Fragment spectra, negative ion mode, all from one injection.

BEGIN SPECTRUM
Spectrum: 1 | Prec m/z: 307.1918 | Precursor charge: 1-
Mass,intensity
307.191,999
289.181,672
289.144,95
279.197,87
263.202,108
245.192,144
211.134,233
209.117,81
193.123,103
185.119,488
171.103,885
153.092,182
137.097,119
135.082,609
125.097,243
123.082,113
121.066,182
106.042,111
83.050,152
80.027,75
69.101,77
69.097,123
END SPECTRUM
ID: Composition C18H27O4-; not identified further. Collision energy 27.5.
Peaks:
83.050 C5H7O-
106.042 C7H6O-•
121.066 C8H9O-
123.082 C8H11O-
125.097 C8H13O-
135.082 C9H11O-
137.097 C9H13O-
153.092 C9H13O2-
171.103 C9H15O3-
185.119 C10H17O3-
193.123 C12H17O2-
211.134 C12H19O3- (loss of C6H8O)
245.192 C17H25O- (loss of CH2O3)
263.202 C17H27O2- (loss of CO2)
279.197 C17H27O3- (loss of CO)
289.181 C18H25O3- (loss of H2O)
307.191 precursor

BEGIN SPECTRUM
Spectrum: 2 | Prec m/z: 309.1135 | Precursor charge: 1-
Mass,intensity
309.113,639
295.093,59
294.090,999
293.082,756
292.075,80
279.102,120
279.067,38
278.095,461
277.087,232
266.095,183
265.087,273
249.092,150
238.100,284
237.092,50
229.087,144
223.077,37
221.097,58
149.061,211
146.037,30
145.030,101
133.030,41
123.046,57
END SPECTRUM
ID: Composition C19H17O4-; not identified further. Collision energy 27.5.
Peaks:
123.046 C7H7O2-
133.030 C8H5O2-
145.030 C9H5O2-
149.061 C9H9O2-
221.097 C16H13O- (loss of C3H4O3)
229.087 C14H13O3- (loss of C5H4O)
237.092 C16H13O2- (loss of C3H4O2)
238.100 C16H14O2-•
249.092 C17H13O2- (loss of C2H4O2)
265.087 C17H13O3- (loss of C2H4O)
266.095 C17H14O3-•
277.087 C18H13O3- (loss of CH4O)
278.095 C18H14O3-•
293.082 C18H13O4- (loss of CH4)
294.090 C18H14O4-•
309.113 precursor

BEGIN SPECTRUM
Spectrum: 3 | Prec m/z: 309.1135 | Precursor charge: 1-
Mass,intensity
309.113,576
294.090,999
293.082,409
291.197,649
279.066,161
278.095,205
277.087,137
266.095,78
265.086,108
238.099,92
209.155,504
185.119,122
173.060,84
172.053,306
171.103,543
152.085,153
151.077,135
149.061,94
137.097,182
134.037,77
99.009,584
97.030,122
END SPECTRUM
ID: Likely formula C19H18O4 ([M-H]-, ion C19H17O4-). Collision energy 27.5.
Peaks:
97.030 C5H5O2-
99.009 C4H3O3-
149.061 C9H9O2-
151.077 C9H11O2-
152.085 C9H12O2-•
172.053 C11H8O2-•
173.060 C11H9O2-
277.087 C18H13O3- (loss of CH4O)
278.095 C18H14O3-•
279.066 C17H11O4- (loss of C2H6)
293.082 C18H13O4- (loss of CH4)
294.090 C18H14O4-•
309.113 precursor

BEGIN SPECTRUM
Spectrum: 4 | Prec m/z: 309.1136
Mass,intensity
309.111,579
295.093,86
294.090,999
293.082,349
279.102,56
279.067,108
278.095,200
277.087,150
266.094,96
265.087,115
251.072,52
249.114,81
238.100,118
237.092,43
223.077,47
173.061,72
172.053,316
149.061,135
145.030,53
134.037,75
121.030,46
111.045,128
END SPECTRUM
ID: Not annotated. Collision energy 27.5.

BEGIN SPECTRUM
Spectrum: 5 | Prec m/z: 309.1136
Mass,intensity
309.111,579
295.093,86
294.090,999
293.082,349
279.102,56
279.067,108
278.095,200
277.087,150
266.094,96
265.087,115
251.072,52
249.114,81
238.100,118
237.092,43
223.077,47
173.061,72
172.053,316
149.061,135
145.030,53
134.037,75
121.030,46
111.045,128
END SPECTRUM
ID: Not annotated. Collision energy 27.5.

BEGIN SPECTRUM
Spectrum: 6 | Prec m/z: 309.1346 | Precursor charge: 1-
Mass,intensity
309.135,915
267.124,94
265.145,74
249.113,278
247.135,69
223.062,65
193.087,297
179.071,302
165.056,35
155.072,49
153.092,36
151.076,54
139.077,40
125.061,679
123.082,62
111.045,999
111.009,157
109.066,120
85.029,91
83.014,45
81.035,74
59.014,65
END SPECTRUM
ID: Composition C16H21O6-; not identified further. Collision energy 27.5.
Peaks:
59.014 C2H3O2-
81.035 C5H5O-
83.014 C4H3O2-
85.029 C4H5O2-
109.066 C7H9O-
111.009 C5H3O3-
111.045 C6H7O2-
123.082 C8H11O-
125.061 C7H9O2-
139.077 C8H11O2-
151.076 C9H11O2-
155.072 C8H11O3-
179.071 C10H11O3-
193.087 C11H13O3-
223.062 C11H11O5- (loss of C5H10O)
247.135 C15H19O3- (loss of CH2O3)
249.113 C14H17O4- (loss of C2H4O2)
265.145 C15H21O4- (loss of CO2)
267.124 C14H19O5- (loss of C2H2O)
309.135 precursor

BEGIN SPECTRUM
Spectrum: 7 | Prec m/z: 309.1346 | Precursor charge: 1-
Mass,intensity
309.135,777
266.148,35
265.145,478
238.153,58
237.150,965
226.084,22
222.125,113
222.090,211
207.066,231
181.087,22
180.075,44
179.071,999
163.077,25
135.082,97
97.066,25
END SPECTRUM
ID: Composition C16H21O6-; not identified further. Collision energy 27.5.
Peaks:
135.082 C9H11O-
179.071 C10H11O3-
207.066 C11H11O4-
222.090 C12H14O4-•
237.150 C14H21O3- (loss of C2O3)
265.145 C15H21O4- (loss of CO2)
309.135 precursor

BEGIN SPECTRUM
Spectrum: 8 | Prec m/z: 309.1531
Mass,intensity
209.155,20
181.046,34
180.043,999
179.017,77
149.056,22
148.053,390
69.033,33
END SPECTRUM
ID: No confident match or formula. Collision energy 27.5.

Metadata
Source given for the study: Callistemon rigidus
Acquired on: Q Exactive
Dataset: Reference metabolome of Callistemon rigidus, several tissues, redundant spectra removed
